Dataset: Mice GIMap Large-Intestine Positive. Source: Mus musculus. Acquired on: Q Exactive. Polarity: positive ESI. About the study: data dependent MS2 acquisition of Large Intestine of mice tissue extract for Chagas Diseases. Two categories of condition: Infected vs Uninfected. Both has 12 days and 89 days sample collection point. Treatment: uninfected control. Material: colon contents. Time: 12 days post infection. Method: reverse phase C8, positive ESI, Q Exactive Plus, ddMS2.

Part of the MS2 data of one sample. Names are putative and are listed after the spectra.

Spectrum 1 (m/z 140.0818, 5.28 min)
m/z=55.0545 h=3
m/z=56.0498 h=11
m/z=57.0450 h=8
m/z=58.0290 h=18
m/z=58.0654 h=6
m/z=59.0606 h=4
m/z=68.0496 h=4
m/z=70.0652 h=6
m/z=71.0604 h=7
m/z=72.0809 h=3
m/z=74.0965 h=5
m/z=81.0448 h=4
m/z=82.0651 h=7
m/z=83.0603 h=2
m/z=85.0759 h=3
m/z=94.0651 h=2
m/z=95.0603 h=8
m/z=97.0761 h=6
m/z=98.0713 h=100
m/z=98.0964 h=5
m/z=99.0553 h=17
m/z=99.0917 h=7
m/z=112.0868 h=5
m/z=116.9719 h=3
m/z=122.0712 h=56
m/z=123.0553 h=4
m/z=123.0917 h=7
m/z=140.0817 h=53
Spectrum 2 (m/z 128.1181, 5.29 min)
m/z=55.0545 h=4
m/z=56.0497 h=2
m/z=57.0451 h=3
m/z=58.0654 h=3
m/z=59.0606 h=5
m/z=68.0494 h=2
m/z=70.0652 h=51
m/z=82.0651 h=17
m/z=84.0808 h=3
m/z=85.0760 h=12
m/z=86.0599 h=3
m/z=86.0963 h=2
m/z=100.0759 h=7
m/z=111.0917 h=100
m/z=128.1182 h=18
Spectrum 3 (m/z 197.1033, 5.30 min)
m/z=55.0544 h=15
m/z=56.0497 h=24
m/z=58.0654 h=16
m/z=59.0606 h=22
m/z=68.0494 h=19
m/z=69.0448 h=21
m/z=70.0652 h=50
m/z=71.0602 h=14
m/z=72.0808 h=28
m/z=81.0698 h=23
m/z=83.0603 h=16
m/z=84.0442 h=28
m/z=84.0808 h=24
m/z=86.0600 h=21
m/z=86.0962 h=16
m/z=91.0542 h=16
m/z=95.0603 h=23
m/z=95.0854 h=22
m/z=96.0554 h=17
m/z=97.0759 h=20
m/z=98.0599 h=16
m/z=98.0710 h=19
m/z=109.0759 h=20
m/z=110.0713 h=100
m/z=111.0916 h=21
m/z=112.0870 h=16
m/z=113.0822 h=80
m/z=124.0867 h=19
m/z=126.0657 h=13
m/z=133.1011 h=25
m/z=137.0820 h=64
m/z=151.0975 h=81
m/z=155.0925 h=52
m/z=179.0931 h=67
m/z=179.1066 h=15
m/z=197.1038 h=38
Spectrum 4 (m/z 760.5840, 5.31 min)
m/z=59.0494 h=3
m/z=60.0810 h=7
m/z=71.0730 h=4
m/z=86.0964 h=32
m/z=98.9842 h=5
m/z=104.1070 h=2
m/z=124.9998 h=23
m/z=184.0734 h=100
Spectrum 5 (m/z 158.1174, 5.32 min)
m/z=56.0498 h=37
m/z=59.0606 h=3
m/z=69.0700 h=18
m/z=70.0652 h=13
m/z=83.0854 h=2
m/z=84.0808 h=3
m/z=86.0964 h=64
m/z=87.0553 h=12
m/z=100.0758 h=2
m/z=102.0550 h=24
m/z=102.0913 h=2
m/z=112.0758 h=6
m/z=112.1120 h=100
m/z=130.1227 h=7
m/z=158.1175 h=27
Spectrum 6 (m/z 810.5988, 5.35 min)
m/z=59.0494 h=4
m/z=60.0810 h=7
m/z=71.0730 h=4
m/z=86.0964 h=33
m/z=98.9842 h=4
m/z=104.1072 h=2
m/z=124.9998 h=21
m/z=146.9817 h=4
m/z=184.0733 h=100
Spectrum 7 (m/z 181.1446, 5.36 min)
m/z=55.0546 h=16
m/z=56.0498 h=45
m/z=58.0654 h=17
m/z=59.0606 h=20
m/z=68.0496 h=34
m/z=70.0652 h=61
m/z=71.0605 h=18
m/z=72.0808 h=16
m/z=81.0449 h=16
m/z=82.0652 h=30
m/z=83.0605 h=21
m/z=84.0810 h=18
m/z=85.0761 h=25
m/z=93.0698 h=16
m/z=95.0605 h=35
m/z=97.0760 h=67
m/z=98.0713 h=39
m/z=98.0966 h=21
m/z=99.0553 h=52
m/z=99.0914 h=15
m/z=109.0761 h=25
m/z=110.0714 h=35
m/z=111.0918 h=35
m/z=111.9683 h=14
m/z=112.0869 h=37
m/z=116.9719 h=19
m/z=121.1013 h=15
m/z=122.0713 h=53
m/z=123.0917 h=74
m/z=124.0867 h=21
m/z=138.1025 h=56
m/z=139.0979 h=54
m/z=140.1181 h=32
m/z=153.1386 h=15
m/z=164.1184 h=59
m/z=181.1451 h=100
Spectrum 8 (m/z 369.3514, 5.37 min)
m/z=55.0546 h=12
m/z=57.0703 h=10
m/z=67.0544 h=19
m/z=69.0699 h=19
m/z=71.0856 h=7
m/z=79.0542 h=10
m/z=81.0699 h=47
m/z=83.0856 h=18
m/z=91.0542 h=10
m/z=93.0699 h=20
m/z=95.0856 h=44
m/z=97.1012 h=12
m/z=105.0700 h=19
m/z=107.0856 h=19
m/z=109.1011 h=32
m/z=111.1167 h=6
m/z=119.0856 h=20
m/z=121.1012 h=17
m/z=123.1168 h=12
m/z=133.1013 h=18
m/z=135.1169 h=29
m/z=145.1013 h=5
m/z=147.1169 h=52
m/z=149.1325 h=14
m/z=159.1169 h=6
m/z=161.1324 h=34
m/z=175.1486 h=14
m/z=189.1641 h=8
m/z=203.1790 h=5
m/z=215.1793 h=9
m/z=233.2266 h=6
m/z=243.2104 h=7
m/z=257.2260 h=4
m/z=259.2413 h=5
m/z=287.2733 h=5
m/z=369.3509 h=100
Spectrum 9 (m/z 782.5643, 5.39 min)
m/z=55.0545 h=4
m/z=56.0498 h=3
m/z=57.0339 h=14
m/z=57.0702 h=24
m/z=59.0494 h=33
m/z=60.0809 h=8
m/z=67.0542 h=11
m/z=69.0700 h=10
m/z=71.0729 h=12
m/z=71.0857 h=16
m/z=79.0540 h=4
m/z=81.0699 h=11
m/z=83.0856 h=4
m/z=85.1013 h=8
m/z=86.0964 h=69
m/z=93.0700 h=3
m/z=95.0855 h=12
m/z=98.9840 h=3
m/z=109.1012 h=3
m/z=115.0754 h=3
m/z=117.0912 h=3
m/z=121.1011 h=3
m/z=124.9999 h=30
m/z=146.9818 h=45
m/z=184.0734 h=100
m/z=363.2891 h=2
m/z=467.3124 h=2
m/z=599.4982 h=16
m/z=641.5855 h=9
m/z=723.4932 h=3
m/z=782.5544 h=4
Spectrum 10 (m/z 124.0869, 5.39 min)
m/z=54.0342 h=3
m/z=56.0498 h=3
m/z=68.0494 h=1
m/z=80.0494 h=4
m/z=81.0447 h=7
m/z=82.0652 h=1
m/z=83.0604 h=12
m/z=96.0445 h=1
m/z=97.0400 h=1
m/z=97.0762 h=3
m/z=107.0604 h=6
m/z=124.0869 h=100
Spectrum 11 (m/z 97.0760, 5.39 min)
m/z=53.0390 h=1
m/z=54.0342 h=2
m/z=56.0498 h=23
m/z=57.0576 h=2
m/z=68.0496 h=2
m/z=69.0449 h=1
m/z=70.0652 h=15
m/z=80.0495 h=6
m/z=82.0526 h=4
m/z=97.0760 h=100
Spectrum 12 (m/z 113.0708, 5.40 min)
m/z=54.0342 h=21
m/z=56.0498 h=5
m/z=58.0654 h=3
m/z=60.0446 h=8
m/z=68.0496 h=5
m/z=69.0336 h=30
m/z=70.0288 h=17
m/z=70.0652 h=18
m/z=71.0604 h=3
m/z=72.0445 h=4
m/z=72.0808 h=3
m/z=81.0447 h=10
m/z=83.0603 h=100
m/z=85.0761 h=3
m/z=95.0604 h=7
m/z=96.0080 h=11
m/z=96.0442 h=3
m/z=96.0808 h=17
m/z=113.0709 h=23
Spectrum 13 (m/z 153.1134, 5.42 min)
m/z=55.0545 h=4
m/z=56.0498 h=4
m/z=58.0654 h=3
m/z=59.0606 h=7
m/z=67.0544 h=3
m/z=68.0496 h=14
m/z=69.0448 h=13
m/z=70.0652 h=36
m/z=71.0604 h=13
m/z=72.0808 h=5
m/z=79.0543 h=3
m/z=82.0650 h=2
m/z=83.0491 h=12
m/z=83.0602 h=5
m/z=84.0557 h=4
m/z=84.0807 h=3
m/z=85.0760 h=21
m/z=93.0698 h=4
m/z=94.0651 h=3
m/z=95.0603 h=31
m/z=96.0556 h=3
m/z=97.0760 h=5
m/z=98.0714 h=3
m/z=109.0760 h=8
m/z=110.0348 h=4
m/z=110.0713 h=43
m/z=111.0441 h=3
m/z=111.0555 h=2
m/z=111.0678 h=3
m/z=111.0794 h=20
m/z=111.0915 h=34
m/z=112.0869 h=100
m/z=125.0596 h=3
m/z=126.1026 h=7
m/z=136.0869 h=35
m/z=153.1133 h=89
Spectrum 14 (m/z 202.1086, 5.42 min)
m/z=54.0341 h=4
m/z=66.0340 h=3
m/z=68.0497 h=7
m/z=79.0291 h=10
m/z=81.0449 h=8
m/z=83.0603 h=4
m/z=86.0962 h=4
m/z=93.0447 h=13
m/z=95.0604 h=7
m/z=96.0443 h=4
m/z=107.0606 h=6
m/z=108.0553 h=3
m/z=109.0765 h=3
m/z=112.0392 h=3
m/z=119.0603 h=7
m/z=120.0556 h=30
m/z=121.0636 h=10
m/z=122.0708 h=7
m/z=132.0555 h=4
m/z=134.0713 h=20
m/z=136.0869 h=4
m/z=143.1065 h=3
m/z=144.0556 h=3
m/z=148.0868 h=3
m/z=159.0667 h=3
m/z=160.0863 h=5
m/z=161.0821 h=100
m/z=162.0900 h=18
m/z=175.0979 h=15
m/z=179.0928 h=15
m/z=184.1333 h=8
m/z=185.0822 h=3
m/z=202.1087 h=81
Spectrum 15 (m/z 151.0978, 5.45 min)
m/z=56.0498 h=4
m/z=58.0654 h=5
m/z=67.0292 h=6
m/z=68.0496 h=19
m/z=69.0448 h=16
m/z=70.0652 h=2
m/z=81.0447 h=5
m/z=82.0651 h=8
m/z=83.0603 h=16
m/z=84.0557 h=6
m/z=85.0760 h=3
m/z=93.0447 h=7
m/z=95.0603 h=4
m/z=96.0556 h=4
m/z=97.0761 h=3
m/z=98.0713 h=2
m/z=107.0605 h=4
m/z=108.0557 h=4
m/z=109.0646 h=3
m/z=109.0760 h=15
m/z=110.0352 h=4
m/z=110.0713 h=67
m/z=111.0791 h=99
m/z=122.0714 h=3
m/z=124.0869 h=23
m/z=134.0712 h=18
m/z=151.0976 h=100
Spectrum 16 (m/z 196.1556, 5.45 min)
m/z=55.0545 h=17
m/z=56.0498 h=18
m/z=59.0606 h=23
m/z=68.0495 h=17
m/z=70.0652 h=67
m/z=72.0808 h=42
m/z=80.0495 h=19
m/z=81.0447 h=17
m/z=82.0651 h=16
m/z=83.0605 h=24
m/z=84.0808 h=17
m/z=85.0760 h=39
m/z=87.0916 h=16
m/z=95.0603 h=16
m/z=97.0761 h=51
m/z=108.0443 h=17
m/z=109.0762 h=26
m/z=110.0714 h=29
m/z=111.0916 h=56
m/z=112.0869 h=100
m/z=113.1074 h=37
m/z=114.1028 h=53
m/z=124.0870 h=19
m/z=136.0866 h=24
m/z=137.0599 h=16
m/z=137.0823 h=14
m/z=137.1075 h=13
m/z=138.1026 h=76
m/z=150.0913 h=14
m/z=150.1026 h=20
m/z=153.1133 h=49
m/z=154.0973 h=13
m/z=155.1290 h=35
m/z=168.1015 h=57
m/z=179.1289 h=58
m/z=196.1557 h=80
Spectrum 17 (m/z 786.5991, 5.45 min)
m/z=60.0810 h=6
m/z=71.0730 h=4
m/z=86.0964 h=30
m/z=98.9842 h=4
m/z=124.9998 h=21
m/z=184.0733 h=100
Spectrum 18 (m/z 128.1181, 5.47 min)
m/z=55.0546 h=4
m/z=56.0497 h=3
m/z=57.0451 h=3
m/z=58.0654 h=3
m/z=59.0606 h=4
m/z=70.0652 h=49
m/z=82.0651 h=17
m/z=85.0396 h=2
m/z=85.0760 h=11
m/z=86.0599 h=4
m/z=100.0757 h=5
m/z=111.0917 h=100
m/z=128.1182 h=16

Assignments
1 (140.0818): C6H10N3O+; most likely C6H9N3O as [M+H]+. No structure assigned.
Fragment ions: 56.0498: C3H6N+ (loss of C3H4N2O) | 57.0450: C2H5N2+ (loss of C4H5NO) | 58.0290: C2H4NO+ (loss of C4H6N2) | 58.0654: C3H8N+ (loss of C3H2N2O) | 68.0496: C4H6N+ (loss of C2H4N2O) | 70.0652: C4H8N+ (loss of C2H2N2O) | 71.0604: C3H7N2+ (loss of C3H3NO) | 81.0448: C4H5N2+ (loss of C2H5NO) | 82.0651: C5H8N+ (loss of CH2N2O) | 95.0603: C5H7N2+ (loss of CH3NO) | 97.0761: C5H9N2+ (loss of HNCO) | 98.0713: C4H8N3+ (loss of C2H2O) | 99.0553: C4H7N2O+ (loss of C2H3N) | 112.0868: C5H10N3+ (loss of CO) | 122.0712: C6H8N3+ (loss of H2O) | 140.0817: C6H10N3O+ precursor
2 (128.1181): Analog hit: 2-(Piperazin-1-yl)ethanamine | NCCN1CCNCC1 | [M+H]+ | delta -2.0157 | -H2. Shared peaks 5, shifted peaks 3. Formula C6H13N3, [M+H]+. Treat the relationship as a lead only.
Fragment ions: 56.0497: C3H6N+ (loss of C3H8N2) | 58.0654: C3H8N+ (loss of C3H6N2) | 68.0494: C4H6N+ (loss of C2H8N2) | 70.0652: C4H8N+ (loss of C2H6N2) | 82.0651: C5H8N+ (loss of CH6N2) | 84.0808: C5H10N+ (loss of CH4N2) | 85.0760: C4H9N2+ (loss of C2H5N) | 111.0917: C6H11N2+ (loss of NH3) | 128.1182: C6H14N3+ precursor
3 (197.1033): Ion formula probably C8H13N4O2+.
Fragment ions: 55.0544: C4H7+ | 56.0497: C3H6N+ | 58.0654: C3H8N+ | 59.0606: C2H7N2+ | 68.0494: C4H6N+ | 69.0448: C3H5N2+ | 70.0652: C4H8N+ | 71.0602: C3H7N2+ | 72.0808: C4H10N+ | 81.0698: C6H9+ | 83.0603: C4H7N2+ | 84.0442: C4H6NO+ | 84.0808: C5H10N+ | 86.0600: C4H8NO+ | 86.0962: C5H12N+ | 95.0603: C5H7N2+ | 96.0554: C4H6N3+ | 97.0759: C5H9N2+ | 98.0599: C5H8NO+ (loss of C3H5N3O) | 98.0710: C4H8N3+ (loss of C4H5NO2) | 109.0759: C6H9N2+ (loss of C2H4N2O2) | 110.0713: C5H8N3+ (loss of C3H5NO2) | 111.0916: C6H11N2+ (loss of C2H2N2O2) | 112.0870: C5H10N3+ (loss of C3H3NO2) | 113.0822: C4H9N4+ (loss of C4H4O2) | 124.0867: C6H10N3+ (loss of C2H3NO2) | 126.0657: C5H8N3O+ (loss of C3H5NO) | 137.0820: C6H9N4+ (loss of C2H4O2) | 151.0975: C7H11N4+ (loss of CH2O2) | 155.0925: C6H11N4O+ (loss of C2H2O) | 179.0931: C8H11N4O+ (loss of H2O) | 197.1038: C8H13N4O2+ precursor
4 (760.5840): [M+H]+ of PC 34:1, C42H82NO8P (rule-based lipid annotation).
Fragment ions: 60.0810: C3H10N+ | 86.0964: C5H12N+ | 98.9842: H4O4P+ | 124.9998: C2H6O4P+ | 184.0734: C5H15NO4P+
5 (158.1174): C8H16NO2+; most likely C8H15NO2 as [M+H]+. No structure assigned. Class: Carboxylic acids and derivatives.
Fragment ions: 56.0498: C3H6N+ | 69.0700: C5H9+ (loss of C3H7NO2) | 70.0652: C4H8N+ (loss of C4H8O2) | 86.0964: C5H12N+ (loss of C3H4O2) | 102.0550: C4H8NO2+ (loss of C4H8) | 112.0758: C6H10NO+ (loss of C2H6O) | 112.1120: C7H14N+ (loss of CH2O2) | 130.1227: C7H16NO+ (loss of CO) | 158.1175: C8H16NO2+ precursor
Chance of each structure for C8H15NO2 [M+H]+: 2-(ethenylamino)-4-methylpentanoic acid, C=CNC(CC(C)C)C(=O)O 0.13 | 2-methyl-4-(2-methylpropyl)-1,3-oxazolidin-5-one, CC(C)CC1NC(C)OC1=O 0.04 | not listed 0.83
6 (810.5988): C46H85NO8P+; most likely C46H84NO8P as [M+H]+. No structure assigned. Class: Glycerophospholipids.
Fragment ions: 60.0810: C3H10N+ | 86.0964: C5H12N+ | 124.9998: C2H6O4P+ | 184.0733: C5H15NO4P+
7 (181.1446): Ion formula C9H17N4+; adduct and structure open.
Fragment ions: 55.0546: C4H7+ | 56.0498: C3H6N+ | 58.0654: C3H8N+ | 59.0606: C2H7N2+ | 68.0496: C4H6N+ | 70.0652: C4H8N+ | 71.0605: C3H7N2+ | 72.0808: C4H10N+ | 81.0449: C4H5N2+ | 82.0652: C5H8N+ (loss of C4H9N3) | 83.0605: C4H7N2+ (loss of C5H10N2) | 84.0810: C5H10N+ (loss of C4H7N3) | 85.0761: C4H9N2+ (loss of C5H8N2) | 93.0698: C7H9+ (loss of C2H8N4) | 95.0605: C5H7N2+ (loss of C4H10N2) | 97.0760: C5H9N2+ (loss of C4H8N2) | 98.0713: C4H8N3+ (loss of C5H9N) | 98.0966: C6H12N+ (loss of C3H5N3) | 99.0914: C5H11N2+ (loss of C4H6N2) | 109.0761: C6H9N2+ (loss of C3H8N2) | 110.0714: C5H8N3+ (loss of C4H9N) | 111.0918: C6H11N2+ (loss of C3H6N2) | 112.0869: C5H10N3+ (loss of C4H7N) | 122.0713: C6H8N3+ (loss of C3H9N) | 123.0917: C7H11N2+ (loss of C2H6N2) | 124.0867: C6H10N3+ (loss of C3H7N) | 138.1025: C7H12N3+ (loss of C2H5N) | 139.0979: C6H11N4+ (loss of C3H6) | 140.1181: C7H14N3+ (loss of C2H3N) | 164.1184: C9H14N3+ (loss of NH3) | 181.1451: C9H17N4+ precursor
8 (369.3514): Ion formula C27H45+; adduct and structure open. Class: Steroids and steroid derivatives. (p = 1.00).
Fragment ions: 55.0546: C4H7+ | 57.0703: C4H9+ | 67.0544: C5H7+ | 69.0699: C5H9+ | 71.0856: C5H11+ | 79.0542: C6H7+ | 81.0699: C6H9+ | 83.0856: C6H11+ | 91.0542: C7H7+ | 93.0699: C7H9+ | 95.0856: C7H11+ | 97.1012: C7H13+ | 105.0700: C8H9+ | 107.0856: C8H11+ | 109.1011: C8H13+ | 111.1167: C8H15+ | 119.0856: C9H11+ | 121.1012: C9H13+ | 123.1168: C9H15+ | 133.1013: C10H13+ | 135.1169: C10H15+ | 145.1013: C11H13+ | 147.1169: C11H15+ | 149.1325: C11H17+ | 159.1169: C12H15+ | 161.1324: C12H17+ | 175.1486: C13H19+ | 189.1641: C14H21+ | 203.1790: C15H23+ | 215.1793: C16H23+ | 233.2266: C17H29+ | 243.2104: C18H27+ | 257.2260: C19H29+ | 259.2413: C19H31+ | 287.2733: C21H35+ (loss of C6H10) | 369.3509: C27H45+ precursor
9 (782.5643): Ion formula C42H82NNaO8P+; adduct and structure open. Class: Glycerophospholipids. (p = 0.95).
Fragment ions: 55.0545: C4H7+ | 57.0339: C3H5O+ | 57.0702: C4H9+ | 59.0494: C3H7O+ | 60.0809: C3H10N+ | 67.0542: C5H7+ | 69.0700: C5H9+ | 71.0857: C5H11+ | 79.0540: C6H7+ | 81.0699: C6H9+ | 85.1013: C6H13+ | 86.0964: C5H12N+ | 95.0855: C7H11+ | 146.9818: C2H5NaO4P+ | 641.5855: C41H78NaO3+
10 (124.0869): Ion formula C6H10N3+; adduct and structure open.
Fragment ions: 54.0342: C3H4N+ (loss of C3H6N2) | 56.0498: C3H6N+ (loss of C3H4N2) | 68.0494: C4H6N+ (loss of C2H4N2) | 80.0494: C5H6N+ (loss of CH4N2) | 81.0447: C4H5N2+ (loss of C2H5N) | 82.0652: C5H8N+ (loss of CH2N2) | 83.0604: C4H7N2+ (loss of C2H3N) | 97.0762: C5H9N2+ (loss of HCN) | 107.0604: C6H7N2+ (loss of NH3) | 124.0869: C6H10N3+ precursor
11 (97.0760): Ion formula C5H9N2+; adduct and structure open.
Fragment ions: 54.0342: C3H4N+ (loss of C2H5N) | 56.0498: C3H6N+ (loss of C2H3N) | 68.0496: C4H6N+ (loss of CH3N) | 69.0449: C3H5N2+ (loss of C2H4) | 70.0652: C4H8N+ (loss of HCN) | 80.0495: C5H6N+ (loss of NH3) | 97.0760: C5H9N2+ precursor
12 (113.0708): C5H9N2O+; most likely C5H8N2O as [M+H]+. No structure assigned.
Fragment ions: 54.0342: C3H4N+ (loss of C2H5NO) | 56.0498: C3H6N+ (loss of C2H3NO) | 60.0446: C2H6NO+ (loss of C3H3N) | 68.0496: C4H6N+ (loss of CH3NO) | 69.0336: C4H5O+ (loss of CH4N2) | 70.0288: C3H4NO+ (loss of C2H5N) | 70.0652: C4H8N+ (loss of HNCO) | 81.0447: C4H5N2+ (loss of CH4O) | 83.0603: C4H7N2+ (loss of CH2O) | 95.0604: C5H7N2+ (loss of H2O) | 113.0709: C5H9N2O+ precursor
Chance of each structure for C5H8N2O [M+H]+: 2H-pyrimidin-1-ylmethanol, OCN1C=CC=NC1 0.13 | not listed 0.87
13 (153.1134): Ion formula C7H13N4+; adduct and structure open. (p = 0.99).
Fragment ions: 55.0545: C4H7+ (loss of C3H6N4) | 59.0606: C2H7N2+ (loss of C5H6N2) | 68.0496: C4H6N+ (loss of C3H7N3) | 69.0448: C3H5N2+ (loss of C4H8N2) | 70.0652: C4H8N+ (loss of C3H5N3) | 71.0604: C3H7N2+ (loss of C4H6N2) | 72.0808: C4H10N+ (loss of C3H3N3) | 83.0602: C4H7N2+ (loss of C3H6N2) | 84.0557: C3H6N3+ (loss of C4H7N) | 85.0760: C4H9N2+ (loss of C3H4N2) | 95.0603: C5H7N2+ (loss of C2H6N2) | 97.0760: C5H9N2+ (loss of C2H4N2) | 109.0760: C6H9N2+ (loss of CH4N2) | 110.0713: C5H8N3+ (loss of C2H5N) | 111.0915: C6H11N2+ (loss of CH2N2) | 112.0869: C5H10N3+ (loss of C2H3N) | 126.1026: C6H12N3+ (loss of HCN) | 136.0869: C7H10N3+ (loss of NH3) | 153.1133: C7H13N4+ precursor
14 (202.1086): Ion formula C10H12N5+; adduct and structure open. (p = 0.99).
Fragment ions: 68.0497: C4H6N+ | 79.0291: C4H3N2+ | 81.0449: C4H5N2+ | 83.0603: C4H7N2+ | 93.0447: C5H5N2+ | 95.0604: C5H7N2+ | 107.0606: C6H7N2+ (loss of C4H5N3) | 119.0603: C7H7N2+ (loss of C3H5N3) | 120.0556: C6H6N3+ (loss of C4H6N2) | 121.0636: C6H7N3+• | 122.0708: C6H8N3+ (loss of C4H4N2) | 132.0555: C7H6N3+ (loss of C3H6N2) | 134.0713: C7H8N3+ (loss of C3H4N2) | 160.0863: C9H10N3+ (loss of CH2N2) | 161.0821: C8H9N4+ (loss of C2H3N) | 162.0900: C8H10N4+• | 175.0979: C9H11N4+ (loss of HCN) | 202.1087: C10H12N5+ precursor
15 (151.0978): Ion formula C7H11N4+; adduct and structure open. (p = 0.99).
Fragment ions: 56.0498: C3H6N+ (loss of C4H5N3) | 58.0654: C3H8N+ (loss of C4H3N3) | 67.0292: C3H3N2+ (loss of C4H8N2) | 68.0496: C4H6N+ (loss of C3H5N3) | 69.0448: C3H5N2+ (loss of C4H6N2) | 81.0447: C4H5N2+ (loss of C3H6N2) | 82.0651: C5H8N+ (loss of C2H3N3) | 83.0603: C4H7N2+ (loss of C3H4N2) | 84.0557: C3H6N3+ (loss of C4H5N) | 93.0447: C5H5N2+ (loss of C2H6N2) | 108.0557: C5H6N3+ (loss of C2H5N) | 109.0760: C6H9N2+ (loss of CH2N2) | 110.0713: C5H8N3+ (loss of C2H3N) | 124.0869: C6H10N3+ (loss of HCN) | 134.0712: C7H8N3+ (loss of NH3) | 151.0976: C7H11N4+ precursor
16 (196.1556): Ion formula C9H18N5+; adduct and structure open. (p = 0.98).
Fragment ions: 55.0545: C4H7+ | 56.0498: C3H6N+ | 59.0606: C2H7N2+ | 68.0495: C4H6N+ | 70.0652: C4H8N+ | 72.0808: C4H10N+ | 80.0495: C5H6N+ | 81.0447: C4H5N2+ | 82.0651: C5H8N+ | 83.0605: C4H7N2+ | 84.0808: C5H10N+ | 85.0760: C4H9N2+ | 87.0916: C4H11N2+ | 95.0603: C5H7N2+ | 97.0761: C5H9N2+ (loss of C4H9N3) | 109.0762: C6H9N2+ (loss of C3H9N3) | 110.0714: C5H8N3+ (loss of C4H10N2) | 111.0916: C6H11N2+ (loss of C3H7N3) | 112.0869: C5H10N3+ (loss of C4H8N2) | 113.1074: C6H13N2+ (loss of C3H5N3) | 114.1028: C5H12N3+ (loss of C4H6N2) | 124.0870: C6H10N3+ (loss of C3H8N2) | 136.0866: C7H10N3+ (loss of C2H8N2) | 137.0823: C6H9N4+ (loss of C3H9N) | 137.1075: C8H13N2+ (loss of CH5N3) | 138.1026: C7H12N3+ (loss of C2H6N2) | 150.1026: C8H12N3+ (loss of CH6N2) | 153.1133: C7H13N4+ (loss of C2H5N) | 155.1290: C7H15N4+ (loss of C2H3N) | 179.1289: C9H15N4+ (loss of NH3) | 196.1557: C9H18N5+ precursor
17 (786.5991): [M+H]+ of PC 36:2, C44H84NO8P (rule-based lipid annotation).
Fragment ions: 60.0810: C3H10N+ | 86.0964: C5H12N+ | 124.9998: C2H6O4P+ | 184.0733: C5H15NO4P+
18 (128.1181): Level 3: related to the [M+H]+ ion of 2-(Piperazin-1-yl)ethanamine, NCCN1CCNCC1, with -H2 (-2.0157 Da). 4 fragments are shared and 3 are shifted. Likely C6H13N3, observed as [M+H]+. The formula is firmer than the structure.
Fragment ions: 56.0497: C3H6N+ (loss of C3H8N2) | 58.0654: C3H8N+ (loss of C3H6N2) | 70.0652: C4H8N+ (loss of C2H6N2) | 82.0651: C5H8N+ (loss of CH6N2) | 85.0760: C4H9N2+ (loss of C2H5N) | 111.0917: C6H11N2+ (loss of NH3) | 128.1182: C6H14N3+ precursor
